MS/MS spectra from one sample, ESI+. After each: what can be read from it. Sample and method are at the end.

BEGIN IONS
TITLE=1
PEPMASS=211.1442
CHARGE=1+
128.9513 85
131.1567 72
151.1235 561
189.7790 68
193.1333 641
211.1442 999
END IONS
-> C11H19N2O2+; most likely C11H18N2O2 as [M+H]+. No structure assigned. Retention time: 1.0 min.
Annotated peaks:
- 151.1235: C9H15N2+
- 193.1333: C11H17N2O+
- 211.1442: C11H19N2O2+ precursor

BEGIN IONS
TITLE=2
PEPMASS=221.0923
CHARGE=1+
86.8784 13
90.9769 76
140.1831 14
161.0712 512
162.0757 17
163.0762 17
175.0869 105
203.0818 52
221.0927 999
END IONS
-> C11H13N2O3+; most likely C11H12N2O3 as [M+H]+. No structure assigned. Retention time: 2.6 min.
Annotated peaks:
- 161.0712: C9H9N2O+
- 175.0869: C10H11N2O+
- 203.0818: C11H11N2O2+
- 221.0927: C11H13N2O3+ precursor

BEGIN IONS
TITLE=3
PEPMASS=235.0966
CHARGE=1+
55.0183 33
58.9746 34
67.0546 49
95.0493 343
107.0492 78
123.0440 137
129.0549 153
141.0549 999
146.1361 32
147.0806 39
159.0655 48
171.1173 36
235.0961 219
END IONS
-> The ion is C13H15O4+. Retention time: 3.0 min.
Annotated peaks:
- 67.0546: C5H7+
- 95.0493: C6H7O+
- 107.0492: C7H7O+
- 123.0440: C7H7O2+
- 129.0549: C6H9O3+
- 141.0549: C7H9O3+
- 159.0655: C7H11O4+
- 235.0961: C13H15O4+ precursor

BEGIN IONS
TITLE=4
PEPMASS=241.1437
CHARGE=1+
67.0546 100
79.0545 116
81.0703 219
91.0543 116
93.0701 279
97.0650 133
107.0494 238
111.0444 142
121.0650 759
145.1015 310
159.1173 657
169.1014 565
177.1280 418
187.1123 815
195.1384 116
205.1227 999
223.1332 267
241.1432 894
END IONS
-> C13H21O4+; most likely C13H20O4 as [M+H]+. No structure assigned. Retention time: 3.0 min.
Annotated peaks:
- 67.0546: C5H7+
- 79.0545: C6H7+
- 81.0703: C6H9+
- 91.0543: C7H7+
- 93.0701: C7H9+
- 97.0650: C6H9O+
- 107.0494: C7H7O+
- 111.0444: C6H7O2+
- 121.0650: C8H9O+
- 145.1015: C11H13+
- 159.1173: C12H15+
- 169.1014: C13H13+
- 177.1280: C12H17O+
- 187.1123: C13H15O+
- 195.1384: C12H19O2+
- 205.1227: C13H17O2+
- 223.1332: C13H19O3+
- 241.1432: C13H21O4+ precursor

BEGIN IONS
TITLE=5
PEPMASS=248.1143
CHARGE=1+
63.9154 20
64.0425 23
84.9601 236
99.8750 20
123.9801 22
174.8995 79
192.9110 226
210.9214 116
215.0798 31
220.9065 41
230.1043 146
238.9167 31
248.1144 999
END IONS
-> No annotation. Retention time: 0.7 min.

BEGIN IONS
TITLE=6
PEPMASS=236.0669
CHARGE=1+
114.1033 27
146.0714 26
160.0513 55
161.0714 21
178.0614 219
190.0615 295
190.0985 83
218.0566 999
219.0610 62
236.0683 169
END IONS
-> C10H10N3O4+; most likely C10H9N3O4 as [M+H]+. No structure assigned. Retention time: 0.5 min.
Annotated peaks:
- 160.0513: C8H6N3O+
- 178.0614: C8H8N3O2+
- 190.0615: C9H8N3O2+
- 218.0566: C10H8N3O3+
- 236.0683: C10H10N3O4+ precursor

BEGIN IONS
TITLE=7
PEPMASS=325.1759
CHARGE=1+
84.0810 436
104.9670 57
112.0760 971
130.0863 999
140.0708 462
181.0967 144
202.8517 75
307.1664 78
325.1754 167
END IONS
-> Tentative composition C16H25N2O5+. Retention time: 2.4 min.
Annotated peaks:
- 84.0810: C5H10N+
- 112.0760: C6H10NO+
- 130.0863: C6H12NO2+
- 140.0708: C7H10NO2+
- 181.0967: C9H13N2O2+
- 307.1664: C16H23N2O4+
- 325.1754: C16H25N2O5+ precursor

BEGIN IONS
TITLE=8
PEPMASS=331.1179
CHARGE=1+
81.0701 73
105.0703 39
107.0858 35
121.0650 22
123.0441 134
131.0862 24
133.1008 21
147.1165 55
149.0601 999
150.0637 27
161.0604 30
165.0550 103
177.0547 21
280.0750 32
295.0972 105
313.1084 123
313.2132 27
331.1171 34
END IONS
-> C18H19O6+; most likely C18H18O6 as [M+H]+. No structure assigned. Class: Furanoid lignans. Retention time: 3.0 min.
Annotated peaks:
- 81.0701: C6H9+
- 123.0441: C7H7O2+
- 147.1165: C11H15+
- 149.0601: C9H9O2+
- 165.0550: C9H9O3+
- 295.0972: C18H15O4+
- 313.1084: C18H17O5+
- 331.1171: C18H19O6+ precursor
Possible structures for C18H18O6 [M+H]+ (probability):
- 3,4-bis[(3,4-dihydroxyphenyl)methyl]oxolan-2-one, O=C1OCC(Cc2ccc(O)c(O)c2)C1Cc1ccc(O)c(O)c1: 0.13
- O=C1OCC(Cc2cc(O)cc(O)c2)C1Cc1cc(O)cc(O)c1 (in silico): 0.06
- other: 0.81

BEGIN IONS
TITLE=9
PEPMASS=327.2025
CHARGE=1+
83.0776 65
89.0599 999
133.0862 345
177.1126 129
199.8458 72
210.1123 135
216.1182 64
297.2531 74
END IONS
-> C14H30O8, seen as [M+H]+; assigned to heptaethylene glycol, OCCOCCOCCOCCOCCOCCOCCO. Class: Organooxygen compounds. Retention time: 2.3 min.
Annotated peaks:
- 89.0599: C4H9O2+ from *CCOCCO
- 133.0862: C6H13O3+ from *CCOCCOCCO
- 177.1126: C8H17O4+ from *CCOCCOCCOCCO
Possible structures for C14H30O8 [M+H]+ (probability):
- heptaethylene glycol, OCCOCCOCCOCCOCCOCCOCCO: 0.96
- other: 0.04

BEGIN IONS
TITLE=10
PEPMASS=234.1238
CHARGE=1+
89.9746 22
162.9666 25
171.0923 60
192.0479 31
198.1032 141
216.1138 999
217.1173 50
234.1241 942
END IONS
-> Tentative composition C12H16N3O2+. Retention time: 2.2 min.
Annotated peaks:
- 171.0923: C11H11N2+
- 198.1032: C12H12N3+
- 216.1138: C12H14N3O+
- 234.1241: C12H16N3O2+ precursor

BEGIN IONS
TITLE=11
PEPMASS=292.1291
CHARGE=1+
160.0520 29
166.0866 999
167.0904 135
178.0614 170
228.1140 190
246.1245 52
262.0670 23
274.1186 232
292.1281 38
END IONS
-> C14H18N3O4+; most likely C14H17N3O4 as [M+H]+. No structure assigned. Class: Carboxylic acids and derivatives. Retention time: 3.0 min.
Annotated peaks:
- 166.0866: C9H12NO2+
- 178.0614: C8H8N3O2+
- 228.1140: C13H14N3O+
- 246.1245: C13H16N3O2+
- 274.1186: C14H16N3O3+
- 292.1281: C14H18N3O4+ precursor

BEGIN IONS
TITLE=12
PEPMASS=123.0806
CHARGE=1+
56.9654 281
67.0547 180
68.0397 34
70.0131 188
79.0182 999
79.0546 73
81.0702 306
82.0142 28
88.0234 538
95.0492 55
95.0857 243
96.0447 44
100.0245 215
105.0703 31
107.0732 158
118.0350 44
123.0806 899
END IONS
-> C8H11O+; most likely C8H10O as [M+H]+. No structure assigned. Retention time: 3.0 min.
Annotated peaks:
- 67.0547: C5H7+
- 79.0182: C5H3O+
- 79.0546: C6H7+
- 81.0702: C6H9+
- 95.0492: C6H7O+
- 95.0857: C7H11+
- 123.0806: C8H11O+ precursor

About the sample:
Organism: Rattus norvegicus
Mass spectrometer: Q Exactive
Preparation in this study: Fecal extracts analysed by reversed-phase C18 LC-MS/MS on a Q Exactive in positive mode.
Run details: treatment: control diet; setting: normal light-dark cycle; material: feces
Title: ONR Primary - Rat - fecal
Keywords: ONR, Stool, metabolomics, sleep, GNPS
Accession: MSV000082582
